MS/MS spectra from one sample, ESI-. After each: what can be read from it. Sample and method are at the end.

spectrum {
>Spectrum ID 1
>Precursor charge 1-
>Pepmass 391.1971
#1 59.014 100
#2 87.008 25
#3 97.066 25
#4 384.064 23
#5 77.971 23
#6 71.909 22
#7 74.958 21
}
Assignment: The ion is C18H31O9-. Elutes at 15.5 min. Energy setting: 30.
Peak formulas, by exact mass: 97.066 C6H9O-; 87.008 C3H3O3-; 59.014 C2H3O2-

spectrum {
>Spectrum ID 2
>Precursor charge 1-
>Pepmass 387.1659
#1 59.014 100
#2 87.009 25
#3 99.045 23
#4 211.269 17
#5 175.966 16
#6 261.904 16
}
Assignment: The ion is C18H27O9-. Elutes at 15.5 min. Energy setting: 30.
Peak formulas, by exact mass: 99.045 C5H7O2-; 87.009 C3H3O3-; 59.014 C2H3O2-

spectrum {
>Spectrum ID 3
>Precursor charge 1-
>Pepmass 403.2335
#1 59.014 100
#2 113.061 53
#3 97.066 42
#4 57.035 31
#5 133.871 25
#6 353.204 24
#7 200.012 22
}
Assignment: The ion is C20H35O8-. Elutes at 15.5 min. Energy setting: 30.
Peak formulas, by exact mass: 113.061 C6H9O2-; 97.066 C6H9O-; 59.014 C2H3O2-; 57.035 C3H5O-

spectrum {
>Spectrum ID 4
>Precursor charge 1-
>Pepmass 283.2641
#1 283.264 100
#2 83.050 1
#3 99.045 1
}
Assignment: The ion is C18H35O2-. Possibly formed in the source. Elutes at 15.5 min. Energy setting: 30.
Peak formulas, by exact mass: 283.264 precursor; 99.045 C5H7O2-; 83.050 C5H7O-

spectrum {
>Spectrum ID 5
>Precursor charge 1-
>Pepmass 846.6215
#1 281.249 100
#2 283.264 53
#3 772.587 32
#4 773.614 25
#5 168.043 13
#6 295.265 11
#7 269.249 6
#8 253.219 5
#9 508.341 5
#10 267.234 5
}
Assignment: phosphatidylcholine; PC 18:0_18:1; C44H86NO8P; [M+CH3COO]-. Elutes at 15.5 min. Energy setting: 30.
Peak formulas, by exact mass: 772.587 C43H83NO8P- (C3H6O2 lost); 508.341 C25H51NO7P-; 295.265 C19H35O2-; 283.264 C18H35O2-; 281.249 C18H33O2-; 269.249 C17H33O2-; 168.043 C4H11NO4P-

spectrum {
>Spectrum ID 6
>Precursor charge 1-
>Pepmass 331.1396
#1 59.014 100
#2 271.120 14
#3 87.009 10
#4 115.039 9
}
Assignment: The ion is C15H23O8-. Elutes at 15.5 min. Energy setting: 30.
Peak formulas, by exact mass: 115.039 C5H7O3-; 87.009 C3H3O3-; 59.014 C2H3O2-

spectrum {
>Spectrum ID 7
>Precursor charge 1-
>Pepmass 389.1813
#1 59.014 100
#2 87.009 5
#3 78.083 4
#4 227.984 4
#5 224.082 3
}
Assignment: The ion is C18H29O9-. Elutes at 15.5 min. Energy setting: 30.
Peak formulas, by exact mass: 87.009 C3H3O3-; 59.014 C2H3O2-

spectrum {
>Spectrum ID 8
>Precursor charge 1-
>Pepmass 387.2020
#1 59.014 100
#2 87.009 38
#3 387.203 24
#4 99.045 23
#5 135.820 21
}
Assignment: The ion is C19H31O8-. Elutes at 15.5 min. Energy setting: 30.
Peak formulas, by exact mass: 387.203 precursor; 99.045 C5H7O2-; 87.009 C3H3O3-; 59.014 C2H3O2-

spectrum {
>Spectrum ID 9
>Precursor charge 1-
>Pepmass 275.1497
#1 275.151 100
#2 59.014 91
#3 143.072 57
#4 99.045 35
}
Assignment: The ion is C13H23O6-. Elutes at 15.5 min. Energy setting: 30.
Peak formulas, by exact mass: 275.151 precursor; 143.072 C7H11O3-; 99.045 C5H7O2-; 59.014 C2H3O2-

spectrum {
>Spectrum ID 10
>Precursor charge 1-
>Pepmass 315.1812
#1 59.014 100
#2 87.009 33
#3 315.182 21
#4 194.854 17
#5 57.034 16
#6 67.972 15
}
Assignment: The ion is C16H27O6-. Elutes at 15.5 min. Energy setting: 30.
Peak formulas, by exact mass: 315.182 precursor; 87.009 C3H3O3-; 59.014 C2H3O2-; 57.034 C3H5O-

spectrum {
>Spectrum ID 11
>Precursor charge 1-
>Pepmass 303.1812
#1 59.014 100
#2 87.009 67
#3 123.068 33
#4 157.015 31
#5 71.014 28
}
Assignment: The ion is C15H27O6-. Elutes at 15.5 min. Energy setting: 30.
Peak formulas, by exact mass: 87.009 C3H3O3-; 71.014 C3H3O2-; 59.014 C2H3O2-

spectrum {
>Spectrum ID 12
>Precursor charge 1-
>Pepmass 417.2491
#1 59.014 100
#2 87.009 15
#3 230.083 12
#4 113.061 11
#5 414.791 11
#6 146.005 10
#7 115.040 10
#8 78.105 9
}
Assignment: The ion is C21H37O8-. Elutes at 15.5 min. Energy setting: 30.
Peak formulas, by exact mass: 115.040 C5H7O3-; 113.061 C6H9O2-; 87.009 C3H3O3-; 59.014 C2H3O2-

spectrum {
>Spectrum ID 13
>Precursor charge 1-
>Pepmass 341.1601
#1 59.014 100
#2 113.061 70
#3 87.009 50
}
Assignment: The ion is C17H25O7-. Elutes at 15.5 min. Energy setting: 30.
Peak formulas, by exact mass: 113.061 C6H9O2-; 87.009 C3H3O3-; 59.014 C2H3O2-

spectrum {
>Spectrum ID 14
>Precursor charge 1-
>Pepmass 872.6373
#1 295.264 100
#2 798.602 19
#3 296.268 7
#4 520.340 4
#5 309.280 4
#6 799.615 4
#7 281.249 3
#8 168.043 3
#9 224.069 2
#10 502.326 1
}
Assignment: Fragments are those of a phosphatidylcholine. Mass fits PC 19:1_19:1, C46H88NO8P, as [M+CH3COO]-. Elutes at 15.5 min. Energy setting: 30.
Peak formulas, by exact mass: 798.602 C45H85NO8P- (C3H6O2 lost); 520.340 C26H51NO7P-; 309.280 C20H37O2-; 295.264 C19H35O2-

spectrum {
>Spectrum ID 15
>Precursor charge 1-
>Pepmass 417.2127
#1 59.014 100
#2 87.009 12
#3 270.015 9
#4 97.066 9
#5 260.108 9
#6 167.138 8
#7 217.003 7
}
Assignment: The ion is C20H33O9-. Elutes at 15.5 min. Energy setting: 30.
Peak formulas, by exact mass: 97.066 C6H9O-; 87.009 C3H3O3-; 59.014 C2H3O2-

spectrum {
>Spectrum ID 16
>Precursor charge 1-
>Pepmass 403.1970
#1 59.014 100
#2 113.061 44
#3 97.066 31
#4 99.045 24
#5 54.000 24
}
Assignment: The ion is C19H31O9-. Elutes at 15.5 min. Energy setting: 30.
Peak formulas, by exact mass: 113.061 C6H9O2-; 99.045 C5H7O2-; 97.066 C6H9O-; 59.014 C2H3O2-

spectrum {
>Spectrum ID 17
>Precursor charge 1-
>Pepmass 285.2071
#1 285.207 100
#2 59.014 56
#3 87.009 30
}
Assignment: The ion is C16H29O4-. Elutes at 15.5 min. Energy setting: 30.
Peak formulas, by exact mass: 285.207 precursor; 87.009 C3H3O3-; 59.014 C2H3O2-

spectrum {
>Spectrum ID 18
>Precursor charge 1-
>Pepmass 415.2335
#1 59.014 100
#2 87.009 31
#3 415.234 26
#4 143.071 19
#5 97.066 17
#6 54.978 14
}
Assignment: The ion is C21H35O8-. Elutes at 15.5 min. Energy setting: 30.
Peak formulas, by exact mass: 415.234 precursor; 143.071 C7H11O3-; 97.066 C6H9O-; 87.009 C3H3O3-; 59.014 C2H3O2-

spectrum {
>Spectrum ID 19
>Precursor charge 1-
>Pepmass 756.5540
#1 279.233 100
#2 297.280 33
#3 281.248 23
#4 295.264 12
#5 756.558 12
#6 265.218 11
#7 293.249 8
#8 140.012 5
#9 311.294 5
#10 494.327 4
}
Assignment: Level 3: PE 37:2 | C42H80NO8P | [M-H]-. Elutes at 15.5 min. Energy setting: 30.
Peak formulas, by exact mass: 756.558 precursor; 297.280 C19H37O2-; 295.264 C19H35O2-; 293.249 C19H33O2-; 281.248 C18H33O2-; 279.233 C18H31O2-; 265.218 C17H29O2-; 140.012 C2H7NO4P-

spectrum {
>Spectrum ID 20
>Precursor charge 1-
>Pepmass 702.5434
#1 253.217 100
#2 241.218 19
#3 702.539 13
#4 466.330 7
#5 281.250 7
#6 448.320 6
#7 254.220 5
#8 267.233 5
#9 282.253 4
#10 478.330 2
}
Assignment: [M-H]- of PC O-31:1, C39H78NO7P. Elutes at 15.5 min. Energy setting: 30.
Peak formulas, by exact mass: 702.539 precursor; 466.330 C23H49NO6P-; 448.320 C23H47NO5P-; 267.233 C17H31O2-; 253.217 C16H29O2-; 241.218 C15H29O2-

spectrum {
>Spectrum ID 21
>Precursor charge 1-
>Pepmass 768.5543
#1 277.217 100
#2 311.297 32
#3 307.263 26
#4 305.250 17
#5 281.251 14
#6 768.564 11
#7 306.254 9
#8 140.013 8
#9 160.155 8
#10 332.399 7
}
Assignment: Fragments are those of a phosphatidylethanolamine. Mass fits PE 18:3_20:0, C43H80NO8P, as [M-H]-. Elutes at 15.5 min. Energy setting: 30.
Peak formulas, by exact mass: 307.263 C20H35O2-; 277.217 C18H29O2-

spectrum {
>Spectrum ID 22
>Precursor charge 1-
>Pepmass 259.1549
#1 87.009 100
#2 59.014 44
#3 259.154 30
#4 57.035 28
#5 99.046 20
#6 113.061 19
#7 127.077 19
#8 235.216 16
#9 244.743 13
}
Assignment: The ion is C13H23O5-. Elutes at 15.5 min. Energy setting: 30.
Peak formulas, by exact mass: 259.154 precursor; 127.077 C7H11O2-; 113.061 C6H9O2-; 99.046 C5H7O2-; 87.009 C3H3O3-; 59.014 C2H3O2-; 57.035 C3H5O-

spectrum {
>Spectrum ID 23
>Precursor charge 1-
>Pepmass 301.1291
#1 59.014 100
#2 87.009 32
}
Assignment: The ion is C14H21O7-. Elutes at 15.5 min. Energy setting: 30.
Peak formulas, by exact mass: 87.009 C3H3O3-; 59.014 C2H3O2-

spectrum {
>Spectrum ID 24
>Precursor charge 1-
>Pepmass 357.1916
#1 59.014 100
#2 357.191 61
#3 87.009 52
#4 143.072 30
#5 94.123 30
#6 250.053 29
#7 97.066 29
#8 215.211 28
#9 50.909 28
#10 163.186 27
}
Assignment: The ion is C18H29O7-. Elutes at 15.5 min. Energy setting: 30.
Peak formulas, by exact mass: 357.191 precursor; 143.072 C7H11O3-; 97.066 C6H9O-; 87.009 C3H3O3-; 59.014 C2H3O2-

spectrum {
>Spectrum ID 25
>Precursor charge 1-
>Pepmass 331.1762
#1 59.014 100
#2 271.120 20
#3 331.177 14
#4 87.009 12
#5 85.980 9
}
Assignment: The ion is C16H27O7-. Elutes at 15.5 min. Energy setting: 30.
Peak formulas, by exact mass: 331.177 precursor; 87.009 C3H3O3-; 59.014 C2H3O2-

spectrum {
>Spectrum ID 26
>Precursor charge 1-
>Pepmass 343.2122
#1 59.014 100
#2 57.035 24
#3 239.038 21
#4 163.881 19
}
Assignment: The ion is C18H31O6-. Elutes at 15.6 min. Energy setting: 30.
Peak formulas, by exact mass: 59.014 C2H3O2-; 57.035 C3H5O-

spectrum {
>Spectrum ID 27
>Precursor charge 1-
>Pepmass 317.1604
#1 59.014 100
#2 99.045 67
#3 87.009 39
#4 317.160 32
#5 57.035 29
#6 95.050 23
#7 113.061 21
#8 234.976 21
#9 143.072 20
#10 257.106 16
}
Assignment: The ion is C15H25O7-. Elutes at 15.6 min. Energy setting: 30.
Peak formulas, by exact mass: 317.160 precursor; 143.072 C7H11O3-; 113.061 C6H9O2-; 99.045 C5H7O2-; 95.050 C6H7O-; 87.009 C3H3O3-; 59.014 C2H3O2-; 57.035 C3H5O-

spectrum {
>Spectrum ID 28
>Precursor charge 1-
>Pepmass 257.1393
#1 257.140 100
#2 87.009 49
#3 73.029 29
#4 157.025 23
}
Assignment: The ion is C13H21O5-. Elutes at 15.6 min. Energy setting: 30.
Peak formulas, by exact mass: 257.140 precursor; 87.009 C3H3O3-; 73.029 C3H5O2-

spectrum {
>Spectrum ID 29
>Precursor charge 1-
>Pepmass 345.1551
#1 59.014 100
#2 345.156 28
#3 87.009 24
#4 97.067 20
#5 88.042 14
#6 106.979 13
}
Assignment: The ion is C16H25O8-. Elutes at 15.6 min. Energy setting: 30.
Peak formulas, by exact mass: 345.156 precursor; 97.067 C6H9O-; 87.009 C3H3O3-; 59.014 C2H3O2-

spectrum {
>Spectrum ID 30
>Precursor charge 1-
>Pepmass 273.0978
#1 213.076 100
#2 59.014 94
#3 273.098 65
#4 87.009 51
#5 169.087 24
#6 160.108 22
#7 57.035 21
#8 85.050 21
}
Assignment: The ion is C12H17O7-. Elutes at 15.6 min. Energy setting: 30.
Peak formulas, by exact mass: 273.098 precursor; 213.076 C10H13O5- (C2H4O2 lost); 169.087 C9H13O3-; 87.009 C3H3O3-; 59.014 C2H3O2-; 57.035 C3H5O-

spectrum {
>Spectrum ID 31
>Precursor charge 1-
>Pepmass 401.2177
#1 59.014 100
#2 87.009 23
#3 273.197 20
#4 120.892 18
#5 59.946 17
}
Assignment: The ion is C20H33O8-. Elutes at 15.6 min. Energy setting: 30.
Peak formulas, by exact mass: 87.009 C3H3O3-; 59.014 C2H3O2-

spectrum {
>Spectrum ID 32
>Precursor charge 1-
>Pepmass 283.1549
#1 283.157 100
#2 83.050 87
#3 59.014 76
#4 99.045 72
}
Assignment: The ion is C15H23O5-. Elutes at 15.6 min. Energy setting: 30.
Peak formulas, by exact mass: 283.157 precursor; 99.045 C5H7O2-; 83.050 C5H7O-; 59.014 C2H3O2-

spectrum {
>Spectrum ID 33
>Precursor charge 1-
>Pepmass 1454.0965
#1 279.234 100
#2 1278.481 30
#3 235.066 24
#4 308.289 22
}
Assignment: [2M-H]- of PE O-36:3, C41H78NO7P. This ion alone may not settle the call. Elutes at 15.6 min. Energy setting: 30.
Peak formulas, by exact mass: 279.234 C18H31O2-; 235.066 C9H17O3P2-

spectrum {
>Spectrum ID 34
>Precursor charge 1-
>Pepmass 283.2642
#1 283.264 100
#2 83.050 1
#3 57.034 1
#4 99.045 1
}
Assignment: The ion is C18H35O2-. Possibly formed in the source. Elutes at 15.6 min. Energy setting: 30.
Peak formulas, by exact mass: 283.264 precursor; 99.045 C5H7O2-; 83.050 C5H7O-; 57.034 C3H5O-

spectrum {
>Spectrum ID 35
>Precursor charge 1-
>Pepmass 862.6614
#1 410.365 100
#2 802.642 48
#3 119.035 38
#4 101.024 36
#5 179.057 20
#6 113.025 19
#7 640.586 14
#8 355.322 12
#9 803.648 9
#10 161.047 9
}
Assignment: Ion C47H92NO12-, likely [M+CH3COO]- of C45H89NO10; structure open. Elutes at 15.6 min. Energy setting: 30.
Peak formulas, by exact mass: 802.642 C45H88NO10- (C2H4O2 lost); 410.365 C25H48NO3-; 355.322 C22H43O3-; 179.057 C6H11O6-; 119.035 C4H7O4-; 113.025 C5H5O3-; 101.024 C4H5O3-

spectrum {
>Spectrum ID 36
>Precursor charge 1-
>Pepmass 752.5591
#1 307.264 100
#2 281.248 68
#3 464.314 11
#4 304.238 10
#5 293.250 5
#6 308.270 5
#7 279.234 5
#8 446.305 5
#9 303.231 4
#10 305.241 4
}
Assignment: Ion C43H79NO7P-, likely [M-H]- of C43H80NO7P; structure open. Class: Glycerophospholipids. Elutes at 15.6 min. Energy setting: 30.
Peak formulas, by exact mass: 464.314 C23H47NO6P-; 307.264 C20H35O2-; 281.248 C18H33O2-

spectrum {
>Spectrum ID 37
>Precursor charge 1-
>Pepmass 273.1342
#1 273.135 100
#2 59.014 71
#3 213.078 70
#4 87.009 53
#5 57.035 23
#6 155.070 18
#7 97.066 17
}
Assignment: The ion is C13H21O6-. Elutes at 15.6 min. Energy setting: 30.
Peak formulas, by exact mass: 273.135 precursor; 213.078 C10H13O5- (C3H8O lost); 155.070 C8H11O3-; 97.066 C6H9O-; 87.009 C3H3O3-; 59.014 C2H3O2-; 57.035 C3H5O-

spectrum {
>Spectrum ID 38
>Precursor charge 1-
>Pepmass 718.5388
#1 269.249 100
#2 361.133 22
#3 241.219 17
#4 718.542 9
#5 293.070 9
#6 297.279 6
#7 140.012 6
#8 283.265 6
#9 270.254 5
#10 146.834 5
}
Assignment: [M-H]- of PE 17:0_17:0, C39H78NO8P (rule-based lipid annotation). Elutes at 15.6 min. Energy setting: 30.
Peak formulas, by exact mass: 718.542 precursor; 283.265 C18H35O2-; 269.249 C17H33O2-; 140.012 C2H7NO4P-

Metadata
Acquired on: Thermo Orbitrap ID-X Tribrid
Preparation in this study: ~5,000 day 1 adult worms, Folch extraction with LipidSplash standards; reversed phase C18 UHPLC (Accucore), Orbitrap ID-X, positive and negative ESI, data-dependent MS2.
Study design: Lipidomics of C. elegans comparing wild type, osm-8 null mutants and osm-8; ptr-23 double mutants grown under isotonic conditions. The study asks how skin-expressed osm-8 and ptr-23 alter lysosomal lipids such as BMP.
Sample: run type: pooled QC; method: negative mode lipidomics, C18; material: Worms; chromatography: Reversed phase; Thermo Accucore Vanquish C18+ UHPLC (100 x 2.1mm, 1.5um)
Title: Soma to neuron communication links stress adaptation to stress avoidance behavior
